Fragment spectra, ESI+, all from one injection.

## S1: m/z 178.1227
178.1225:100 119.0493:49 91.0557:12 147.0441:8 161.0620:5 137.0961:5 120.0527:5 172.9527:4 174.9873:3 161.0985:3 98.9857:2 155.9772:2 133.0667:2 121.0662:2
Ion formula C11H16NO+; adduct and structure open. Elutes at 2.5 min.
Peak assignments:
  119.0493 C8H7O+ (C3H9N lost)
  137.0961 C9H13O+ (C2H3N lost)
  178.1225 C11H16NO+ precursor

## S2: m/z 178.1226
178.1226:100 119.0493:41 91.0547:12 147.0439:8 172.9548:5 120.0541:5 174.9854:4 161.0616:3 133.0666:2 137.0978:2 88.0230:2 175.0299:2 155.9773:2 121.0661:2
Ion formula C11H16NO+; adduct and structure open. Elutes at 2.1 min.
Peak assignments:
  91.0547 C7H7+ (C4H9NO lost)
  119.0493 C8H7O+ (C3H9N lost)
  121.0661 C8H9O+ (C3H7N lost)
  178.1226 C11H16NO+ precursor

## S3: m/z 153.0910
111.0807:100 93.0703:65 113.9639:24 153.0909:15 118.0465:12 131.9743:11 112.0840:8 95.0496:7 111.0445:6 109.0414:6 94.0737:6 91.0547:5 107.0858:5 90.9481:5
Ion formula C9H13O2+; adduct and structure open. Elutes at 2.1 min.
Peak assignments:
  91.0547 C7H7+ (C2H6O2 lost)
  93.0703 C7H9+ (C2H4O2 lost)
  95.0496 C6H7O+ (C3H6O lost)
  107.0858 C8H11+ (CH2O2 lost)
  111.0445 C6H7O2+ (C3H6 lost)
  111.0807 C7H11O+ (C2H2O lost)
  153.0909 C9H13O2+ precursor

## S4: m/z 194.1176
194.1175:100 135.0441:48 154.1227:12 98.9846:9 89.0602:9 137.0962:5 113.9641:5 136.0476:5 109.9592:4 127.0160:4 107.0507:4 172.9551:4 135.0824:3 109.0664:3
Likely formula C11H15NO2 ([M+H]+, ion C11H16NO2+). Elutes at 2.8 min.
Peak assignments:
  135.0441 C8H7O2+ (C3H9N lost)
  137.0962 C9H13O+ (C2H3NO lost)
  194.1175 C11H16NO2+ precursor

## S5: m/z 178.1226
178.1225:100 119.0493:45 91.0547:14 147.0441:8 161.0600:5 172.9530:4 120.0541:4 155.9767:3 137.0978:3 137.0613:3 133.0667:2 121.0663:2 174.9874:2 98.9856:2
Ion formula C11H16NO+; adduct and structure open. Elutes at 2.3 min.
Peak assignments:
  91.0547 C7H7+ (C4H9NO lost)
  119.0493 C8H7O+ (C3H9N lost)
  178.1225 C11H16NO+ precursor

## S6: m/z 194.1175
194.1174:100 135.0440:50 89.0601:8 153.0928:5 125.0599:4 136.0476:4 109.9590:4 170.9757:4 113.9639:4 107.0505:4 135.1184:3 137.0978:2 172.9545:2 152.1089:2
Ion formula C11H16NO2+; adduct and structure open. Elutes at 2.3 min.
Peak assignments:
  125.0599 C7H9O2+ (C4H7N lost)
  135.0440 C8H7O2+ (C3H9N lost)
  194.1174 C11H16NO2+ precursor

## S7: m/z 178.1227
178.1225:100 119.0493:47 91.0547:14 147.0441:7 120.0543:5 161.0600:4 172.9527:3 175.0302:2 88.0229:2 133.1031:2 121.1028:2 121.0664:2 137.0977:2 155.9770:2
Ion formula C11H16NO+; adduct and structure open. Elutes at 3.1 min.
Peak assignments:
  91.0547 C7H7+ (C4H9NO lost)
  119.0493 C8H7O+ (C3H9N lost)
  178.1225 C11H16NO+ precursor

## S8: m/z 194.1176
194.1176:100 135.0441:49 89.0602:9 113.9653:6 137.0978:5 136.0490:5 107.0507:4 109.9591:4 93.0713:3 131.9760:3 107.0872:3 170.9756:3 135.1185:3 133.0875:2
Ion formula C11H16NO2+; adduct and structure open. Elutes at 3.1 min.
Peak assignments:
  135.0441 C8H7O2+ (C3H9N lost)
  194.1176 C11H16NO2+ precursor

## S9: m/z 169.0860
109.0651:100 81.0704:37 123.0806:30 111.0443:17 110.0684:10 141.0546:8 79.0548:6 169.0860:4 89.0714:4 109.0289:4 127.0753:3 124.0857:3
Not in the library, but it fragments like 4-hydroxy-3-methylbenzoic acid (Cc1cc(C(=O)O)ccc1O) offset by +16.0313 = +CH4. Formula C9H12O3, [M+H]+. The formula is firmer than the structure. Elutes at 2.0 min.
Peak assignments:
  79.0548 C6H7+ (C3H6O3 lost)
  81.0704 C6H9+ (C3H4O3 lost)
  109.0651 C7H9O+ (C2H4O2 lost)
  111.0443 C6H7O2+ (C3H6O lost)
  123.0806 C8H11O+ (CH2O2 lost)
  127.0753 C7H11O2+ (C2H2O lost)
  169.0860 C9H13O3+ precursor

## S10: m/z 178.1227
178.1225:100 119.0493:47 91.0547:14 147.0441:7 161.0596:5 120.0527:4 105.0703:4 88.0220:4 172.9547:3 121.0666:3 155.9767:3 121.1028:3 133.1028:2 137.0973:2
Ion formula C11H16NO+; adduct and structure open. Elutes at 3.2 min.
Peak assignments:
  91.0547 C7H7+ (C4H9NO lost)
  105.0703 C8H9+ (C3H7NO lost)
  119.0493 C8H7O+ (C3H9N lost)
  137.0973 C9H13O+ (C2H3N lost)
  178.1225 C11H16NO+ precursor

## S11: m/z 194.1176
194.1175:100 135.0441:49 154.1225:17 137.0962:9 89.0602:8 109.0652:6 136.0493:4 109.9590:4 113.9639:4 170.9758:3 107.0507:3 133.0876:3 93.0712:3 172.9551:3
Likely formula C11H15NO2 ([M+H]+, ion C11H16NO2+). Elutes at 2.5 min.
Peak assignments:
  109.0652 C7H9O+ (C4H7NO lost)
  135.0441 C8H7O2+ (C3H9N lost)
  137.0962 C9H13O+ (C2H3NO lost)
  194.1175 C11H16NO2+ precursor

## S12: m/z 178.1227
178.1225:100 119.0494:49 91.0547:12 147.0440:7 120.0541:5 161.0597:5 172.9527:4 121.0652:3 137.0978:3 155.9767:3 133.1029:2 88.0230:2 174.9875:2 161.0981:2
Ion formula C11H16NO+; adduct and structure open. Elutes at 2.6 min.
Peak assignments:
  91.0547 C7H7+ (C4H9NO lost)
  119.0494 C8H7O+ (C3H9N lost)
  121.0652 C8H9O+ (C3H7N lost)
  178.1225 C11H16NO+ precursor

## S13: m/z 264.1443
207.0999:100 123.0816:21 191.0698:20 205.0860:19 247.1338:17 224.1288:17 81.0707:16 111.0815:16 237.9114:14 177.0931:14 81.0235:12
No confident match or formula. Elutes at 2.6 min.

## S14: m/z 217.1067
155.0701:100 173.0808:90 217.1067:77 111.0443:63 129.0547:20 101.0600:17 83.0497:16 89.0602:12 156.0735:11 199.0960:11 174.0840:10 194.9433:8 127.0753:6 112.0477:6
Ion formula C10H17O5+; adduct and structure open. Elutes at 2.3 min.
Peak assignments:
  83.0497 C5H7O+ (C5H10O4 lost)
  89.0602 C4H9O2+ (C6H8O3 lost)
  101.0600 C5H9O2+ (C5H8O3 lost)
  111.0443 C6H7O2+ (C4H10O3 lost)
  127.0753 C7H11O2+ (C3H6O3 lost)
  129.0547 C6H9O3+ (C4H8O2 lost)
  155.0701 C8H11O3+ (C2H6O2 lost)
  173.0808 C8H13O4+ (C2H4O lost)
  217.1067 C10H17O5+ precursor

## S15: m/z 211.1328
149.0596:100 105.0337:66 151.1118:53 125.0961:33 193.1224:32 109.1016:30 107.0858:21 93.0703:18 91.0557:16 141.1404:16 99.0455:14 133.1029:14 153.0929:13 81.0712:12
Likely formula C12H18O3 ([M+H]+, ion C12H19O3+). Elutes at 3.1 min.
Peak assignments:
  93.0703 C7H9+ (C5H10O3 lost)
  105.0337 C7H5O+ (C5H14O2 lost)
  107.0858 C8H11+ (C4H8O3 lost)
  109.1016 C8H13+ (C4H6O3 lost)
  125.0961 C8H13O+ (C4H6O2 lost)
  149.0596 C9H9O2+ (C3H10O lost)
  151.1118 C10H15O+ (C2H4O2 lost)
  193.1224 C12H17O2+ (H2O lost)

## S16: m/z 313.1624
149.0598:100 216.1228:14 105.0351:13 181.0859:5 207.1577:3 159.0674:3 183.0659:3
Not annotated. Elutes at 2.7 min.

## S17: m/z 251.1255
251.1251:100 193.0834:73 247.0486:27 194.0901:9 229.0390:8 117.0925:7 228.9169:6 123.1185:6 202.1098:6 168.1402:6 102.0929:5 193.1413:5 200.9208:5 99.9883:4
Ion formula C12H20NaO4+; adduct and structure open. Another ion of the same compound would help confirm this. Elutes at 2.4 min.
Peak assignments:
  193.0834 C9H14NaO3+ (C3H6O lost)
  251.1251 C12H20NaO4+ precursor

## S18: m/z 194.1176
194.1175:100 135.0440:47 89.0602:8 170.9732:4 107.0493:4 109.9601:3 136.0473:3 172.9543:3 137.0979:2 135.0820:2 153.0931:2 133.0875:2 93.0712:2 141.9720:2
Ion formula C11H16NO2+; adduct and structure open. Elutes at 2.1 min.
Peak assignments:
  107.0493 C7H7O+ (C4H9NO lost)
  135.0440 C8H7O2+ (C3H9N lost)
  194.1175 C11H16NO2+ precursor

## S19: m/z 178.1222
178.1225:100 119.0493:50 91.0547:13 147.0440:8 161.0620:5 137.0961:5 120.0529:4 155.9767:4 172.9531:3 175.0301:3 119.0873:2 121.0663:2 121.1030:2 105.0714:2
Ion formula C11H16NO+; adduct and structure open. Elutes at 3.0 min.
Peak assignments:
  91.0547 C7H7+ (C4H9NO lost)
  119.0493 C8H7O+ (C3H9N lost)
  137.0961 C9H13O+ (C2H3N lost)
  178.1225 C11H16NO+ precursor

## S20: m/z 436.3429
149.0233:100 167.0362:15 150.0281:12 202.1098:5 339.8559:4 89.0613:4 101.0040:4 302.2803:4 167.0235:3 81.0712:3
Unknown. Elutes at 3.2 min.

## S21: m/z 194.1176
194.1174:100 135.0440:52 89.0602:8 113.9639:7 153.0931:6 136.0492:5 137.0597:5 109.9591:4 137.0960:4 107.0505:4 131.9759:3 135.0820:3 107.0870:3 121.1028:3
Ion formula C11H16NO2+; adduct and structure open. Elutes at 3.2 min.
Peak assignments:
  135.0440 C8H7O2+ (C3H9N lost)
  137.0597 C8H9O2+ (C3H7N lost)
  137.0960 C9H13O+ (C2H3NO lost)
  194.1174 C11H16NO2+ precursor

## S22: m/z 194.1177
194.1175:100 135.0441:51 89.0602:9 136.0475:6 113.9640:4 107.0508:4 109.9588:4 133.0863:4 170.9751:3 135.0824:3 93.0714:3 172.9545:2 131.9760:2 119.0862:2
Ion formula C11H16NO2+; adduct and structure open. Elutes at 2.6 min.
Peak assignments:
  135.0441 C8H7O2+ (C3H9N lost)
  194.1175 C11H16NO2+ precursor

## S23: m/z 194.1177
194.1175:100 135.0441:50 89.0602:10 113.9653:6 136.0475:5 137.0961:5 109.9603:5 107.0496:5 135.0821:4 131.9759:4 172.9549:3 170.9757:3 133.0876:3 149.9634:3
Ion formula C11H16NO2+; adduct and structure open. Elutes at 2.9 min.
Peak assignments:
  107.0496 C7H7O+ (C4H9NO lost)
  135.0441 C8H7O2+ (C3H9N lost)
  137.0961 C9H13O+ (C2H3NO lost)
  194.1175 C11H16NO2+ precursor

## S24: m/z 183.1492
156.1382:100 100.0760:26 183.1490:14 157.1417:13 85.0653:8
Likely formula C10H18N2O ([M+H]+, ion C10H19N2O+). Elutes at 2.9 min.
Peak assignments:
  85.0653 C5H9O+ (C5H10N2 lost)
  100.0760 C5H10NO+ (C5H9N lost)
  156.1382 C9H18NO+ (HCN lost)
  183.1490 C10H19N2O+ precursor

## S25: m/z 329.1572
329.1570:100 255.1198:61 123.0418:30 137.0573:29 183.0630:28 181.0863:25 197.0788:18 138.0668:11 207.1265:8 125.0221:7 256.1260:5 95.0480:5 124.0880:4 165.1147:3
No confident match or formula. Elutes at 2.6 min.

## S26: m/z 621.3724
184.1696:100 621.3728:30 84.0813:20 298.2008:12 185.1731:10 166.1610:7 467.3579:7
Unassigned. Elutes at 2.1 min.

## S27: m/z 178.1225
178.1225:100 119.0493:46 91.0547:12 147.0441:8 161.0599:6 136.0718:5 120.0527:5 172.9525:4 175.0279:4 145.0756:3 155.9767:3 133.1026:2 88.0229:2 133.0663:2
Ion formula C11H16NO+; adduct and structure open. Elutes at 2.9 min.
Peak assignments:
  91.0547 C7H7+ (C4H9NO lost)
  119.0493 C8H7O+ (C3H9N lost)
  178.1225 C11H16NO+ precursor

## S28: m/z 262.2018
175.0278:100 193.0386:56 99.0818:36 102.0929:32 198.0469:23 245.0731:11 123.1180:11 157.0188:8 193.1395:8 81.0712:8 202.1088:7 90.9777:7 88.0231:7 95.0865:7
Unknown. Elutes at 2.8 min.

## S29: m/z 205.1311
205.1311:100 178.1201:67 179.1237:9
Ion formula C10H18N2NaO+; adduct and structure open. Elutes at 2.9 min.
Peak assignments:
  178.1201 C9H17NNaO+ (HCN lost)
  205.1311 C10H18N2NaO+ precursor

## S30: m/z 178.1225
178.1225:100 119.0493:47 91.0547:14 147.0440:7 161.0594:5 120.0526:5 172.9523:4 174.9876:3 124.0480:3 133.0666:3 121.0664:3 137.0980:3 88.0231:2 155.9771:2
Ion formula C11H16NO+; adduct and structure open. Elutes at 2.4 min.
Peak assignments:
  91.0547 C7H7+ (C4H9NO lost)
  119.0493 C8H7O+ (C3H9N lost)
  178.1225 C11H16NO+ precursor

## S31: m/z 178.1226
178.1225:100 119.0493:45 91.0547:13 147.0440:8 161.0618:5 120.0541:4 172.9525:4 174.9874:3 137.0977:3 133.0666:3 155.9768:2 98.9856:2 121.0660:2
Ion formula C11H16NO+; adduct and structure open. Elutes at 2.2 min.
Peak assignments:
  91.0547 C7H7+ (C4H9NO lost)
  119.0493 C8H7O+ (C3H9N lost)
  121.0660 C8H9O+ (C3H7N lost)
  178.1225 C11H16NO+ precursor

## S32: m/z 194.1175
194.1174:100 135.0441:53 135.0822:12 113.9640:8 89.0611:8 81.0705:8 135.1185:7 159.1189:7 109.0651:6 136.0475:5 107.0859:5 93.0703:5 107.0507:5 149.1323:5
Ion formula C11H16NO2+; adduct and structure open. Elutes at 3.3 min.
Peak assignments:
  81.0705 C6H9+ (C5H7NO2 lost)
  93.0703 C7H9+ (C4H7NO2 lost)
  107.0859 C8H11+ (C3H5NO2 lost)
  109.0651 C7H9O+ (C4H7NO lost)
  135.0441 C8H7O2+ (C3H9N lost)
  194.1174 C11H16NO2+ precursor

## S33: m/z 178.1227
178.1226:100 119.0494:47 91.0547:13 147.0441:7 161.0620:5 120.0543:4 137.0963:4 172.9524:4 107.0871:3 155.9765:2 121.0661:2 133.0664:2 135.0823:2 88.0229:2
Ion formula C11H16NO+; adduct and structure open. Elutes at 2.7 min.
Peak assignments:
  91.0547 C7H7+ (C4H9NO lost)
  119.0494 C8H7O+ (C3H9N lost)
  121.0661 C8H9O+ (C3H7N lost)
  137.0963 C9H13O+ (C2H3N lost)
  178.1226 C11H16NO+ precursor

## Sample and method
Organism listed for the study: Bike
Acquired on: Q Exactive
Preparation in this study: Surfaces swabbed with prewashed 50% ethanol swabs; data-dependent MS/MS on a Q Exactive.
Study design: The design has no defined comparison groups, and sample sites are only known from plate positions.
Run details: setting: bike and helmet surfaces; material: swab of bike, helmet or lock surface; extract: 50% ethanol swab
Title: Wide MS Course Human Habitat Group 1
Accession: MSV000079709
